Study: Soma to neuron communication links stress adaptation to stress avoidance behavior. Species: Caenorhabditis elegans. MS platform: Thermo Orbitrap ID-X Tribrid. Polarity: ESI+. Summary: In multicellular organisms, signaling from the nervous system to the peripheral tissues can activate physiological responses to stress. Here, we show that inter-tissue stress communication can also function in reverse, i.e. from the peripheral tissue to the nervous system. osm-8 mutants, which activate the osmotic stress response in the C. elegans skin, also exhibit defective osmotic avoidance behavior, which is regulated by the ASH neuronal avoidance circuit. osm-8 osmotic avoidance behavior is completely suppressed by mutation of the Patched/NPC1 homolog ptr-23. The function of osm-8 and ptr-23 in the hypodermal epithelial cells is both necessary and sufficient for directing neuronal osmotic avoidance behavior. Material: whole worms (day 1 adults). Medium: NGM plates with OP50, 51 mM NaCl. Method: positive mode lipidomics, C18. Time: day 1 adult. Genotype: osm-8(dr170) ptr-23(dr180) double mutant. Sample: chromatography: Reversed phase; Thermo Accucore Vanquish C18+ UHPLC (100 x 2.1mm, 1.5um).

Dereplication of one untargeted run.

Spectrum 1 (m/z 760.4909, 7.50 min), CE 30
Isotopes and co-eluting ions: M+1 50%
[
619.470,1.000 (C41H63O4+)
335.258,0.520 (C21H35O3+)
93.070,0.342 (C7H9+)
107.085,0.264 (C8H11+)
121.101,0.238 (C9H13+)
95.085,0.215 (C7H11+)
91.054,0.189 (C7H7+)
119.085,0.183 (C9H11+)
81.070,0.182 (C6H9+)
131.085,0.180 (C10H11+)
]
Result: The ion is C43H71NO8P+. Class: Glycerophospholipids.

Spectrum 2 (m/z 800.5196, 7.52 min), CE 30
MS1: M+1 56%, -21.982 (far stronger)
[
617.454,1.000
146.982,0.723 (C2H5NaO4P+)
184.073,0.494
741.445,0.245 (C41H67NaO8P+ (C3H9N lost))
86.096,0.240 (C5H12N+)
800.519,0.142 (precursor)
595.471,0.117 (C39H63O4+)
618.458,0.078
311.258,0.065 (C19H35O3+)
742.453,0.027
]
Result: Ion C44H76NNaO8P+, likely [M+Na]+ of C44H76NO8P; structure open. Class: Glycerophospholipids.

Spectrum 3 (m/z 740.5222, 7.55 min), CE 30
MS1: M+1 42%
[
184.073,1.000 (C5H15NO4P+)
86.096,0.028
]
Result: Ion formula probably C41H75NO8P+.

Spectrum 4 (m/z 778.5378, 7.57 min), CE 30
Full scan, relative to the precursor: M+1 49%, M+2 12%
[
184.073,1.000 (C5H15NO4P+)
86.096,0.030
]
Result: Ion C44H77NO8P+, likely [M+H]+ of C44H76NO8P; structure open. Class: Glycerophospholipids.

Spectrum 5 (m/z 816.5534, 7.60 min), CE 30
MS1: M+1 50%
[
184.073,1.000 (C5H15NO4P+)
86.096,0.038
125.000,0.021
]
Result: Ion formula probably C47H79NO8P+.

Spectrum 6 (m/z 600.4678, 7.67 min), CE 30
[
89.059,1.000 (C4H9O2+)
133.086,0.846 (C6H13O3+)
151.840,0.545
368.801,0.532
]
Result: [M+NH4]+ of C30H62O10: Polidocanol, CCCCCCCCCCCCOCCOCCOCCOCCOCCOCCOCCOCCOCCO, or an isomer much like it.
Structure candidates for C30H62O10 [M+NH4]+, most likely first: Polidocanol, CCCCCCCCCCCCOCCOCCOCCOCCOCCOCCOCCOCCOCCO (0.49); CCCCCCOCCOCCOCCOCCOCCOCCOCCOCCOCCOCCCCCC (0.11); CCCCCCCOCCOCCOCCOCCOCCOCCOCCOCCOCCOCCCCC (0.09); other (0.31)

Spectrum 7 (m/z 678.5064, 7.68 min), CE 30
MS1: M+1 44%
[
184.073,1.000 (C5H15NO4P+)
202.108,0.079
123.117,0.068 (C9H15+)
84.081,0.062 (C5H10N+)
120.058,0.053
216.123,0.049 (C10H18NO4+)
185.078,0.040
107.954,0.031
86.097,0.031
100.045,0.031
]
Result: Lipid: PC 28:0 (C36H72NO8P, [M+H]+). Sum composition; the individual chains are not resolved.

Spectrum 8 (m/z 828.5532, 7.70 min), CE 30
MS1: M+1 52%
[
184.073,1.000 (C5H15NO4P+)
]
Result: Ion C48H79NO8P+, likely [M+H]+ of C48H78NO8P; structure open. Class: Glycerophospholipids.

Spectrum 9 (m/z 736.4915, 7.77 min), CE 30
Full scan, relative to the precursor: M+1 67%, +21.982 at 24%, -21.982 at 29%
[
595.471,1.000 (C39H63O4+)
95.085,0.197 (C7H11+)
596.474,0.181
79.054,0.169 (C6H7+)
107.085,0.140 (C8H11+)
151.959,0.128
312.969,0.117
]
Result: Fragments are those of a phosphatidylethanolamine. Mass fits PE 36:6, C41H70NO8P, as [M+H]+. Only the total of carbons and double bonds is known.

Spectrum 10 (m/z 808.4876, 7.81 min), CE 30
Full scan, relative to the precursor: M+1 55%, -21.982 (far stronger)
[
184.073,1.000
185.077,0.342
186.078,0.295
667.469,0.172 (C43H64NaO4+)
164.009,0.093 (C2H8NNaO4P+)
86.096,0.071 (C5H12N+)
184.052,0.044
125.000,0.044
120.966,0.043
645.490,0.032
]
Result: The ion is C45H72NNaO8P+. Class: Glycerophospholipids. Another ion of the same compound would help confirm this.

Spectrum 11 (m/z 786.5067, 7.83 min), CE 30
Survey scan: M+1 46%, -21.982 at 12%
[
645.487,1.000 (C43H65O4+)
361.273,0.506 (C23H37O3+)
184.073,0.303 (C5H15NO4P+)
119.085,0.246 (C9H11+)
91.054,0.229 (C7H7+)
93.070,0.199 (C7H9+)
131.085,0.195 (C10H11+)
105.070,0.185 (C8H9+)
95.085,0.180 (C7H11+)
121.101,0.164 (C9H13+)
]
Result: The ion is C45H73NO8P+. Class: Glycerophospholipids.

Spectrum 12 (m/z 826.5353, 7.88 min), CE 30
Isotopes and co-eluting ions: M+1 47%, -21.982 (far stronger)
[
643.469,1.000
146.982,0.728 (C2H5NaO4P+)
767.462,0.235 (C43H69NaO8P+ (C3H9N lost))
184.073,0.169
826.535,0.131 (precursor)
644.472,0.108
621.487,0.107 (C41H65O4+)
337.274,0.055 (C21H37O3+)
465.236,0.046 (C23H39NaO6P+)
768.468,0.028
]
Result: Ion C46H78NNaO8P+, likely [M+Na]+ of C46H78NO8P; structure open. Class: Glycerophospholipids.

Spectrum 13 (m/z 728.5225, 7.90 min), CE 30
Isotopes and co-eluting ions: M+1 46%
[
184.073,1.000 (C5H15NO4P+)
86.096,0.029
]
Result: [M+H]+ of PC 32:3, C40H74NO8P.

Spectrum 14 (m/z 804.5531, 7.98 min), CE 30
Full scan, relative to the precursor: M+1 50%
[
184.073,1.000 (C5H15NO4P+)
86.096,0.032
]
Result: [M+H]+ of PC 38:7, C46H78NO8P.

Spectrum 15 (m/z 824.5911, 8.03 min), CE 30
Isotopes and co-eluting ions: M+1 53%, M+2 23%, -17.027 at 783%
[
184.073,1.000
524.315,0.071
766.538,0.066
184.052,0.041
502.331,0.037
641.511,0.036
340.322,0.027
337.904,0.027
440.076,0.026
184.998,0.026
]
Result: Not annotated.

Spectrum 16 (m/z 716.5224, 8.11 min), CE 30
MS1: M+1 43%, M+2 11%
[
184.073,1.000 (C5H15NO4P+)
86.096,0.024
]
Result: Ion C39H75NO8P+, likely [M+H]+ of C39H74NO8P; structure open. Class: Glycerophospholipids.

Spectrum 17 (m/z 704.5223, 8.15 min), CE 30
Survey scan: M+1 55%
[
184.073,1.000 (C5H15NO4P+)
104.107,0.027
185.077,0.021
]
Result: Lipid: PC 30:1 (C38H74NO8P, [M+H]+).

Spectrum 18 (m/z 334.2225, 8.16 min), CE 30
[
97.065,1.000 (C6H9O+)
101.060,0.781 (C5H9O2+)
99.044,0.654 (C5H7O2+)
131.070,0.650 (C6H11O3+)
113.060,0.625 (C6H9O2+)
223.741,0.536
149.060,0.528 (C9H9O2+)
109.064,0.499 (C7H9O+)
69.070,0.496 (C5H9+)
]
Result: The ion is C16H32NO6+.

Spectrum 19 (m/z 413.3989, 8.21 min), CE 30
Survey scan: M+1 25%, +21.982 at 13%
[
97.101,1.000 (C7H13+)
111.117,0.603 (C8H15+)
57.070,0.555 (C4H9+)
83.085,0.517 (C6H11+)
69.070,0.457 (C5H9+)
71.085,0.365 (C5H11+)
85.101,0.300 (C6H13+)
125.132,0.250 (C9H17+)
55.054,0.114 (C4H7+)
301.141,0.102
]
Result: Ion C26H53O3+, likely [M+H]+ of C26H52O3; structure open.

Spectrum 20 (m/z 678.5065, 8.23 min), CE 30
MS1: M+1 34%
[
184.073,1.000 (C5H15NO4P+)
86.096,0.031
511.259,0.021
]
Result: [M+H]+ of PC 28:0, C36H72NO8P (rule-based lipid annotation).
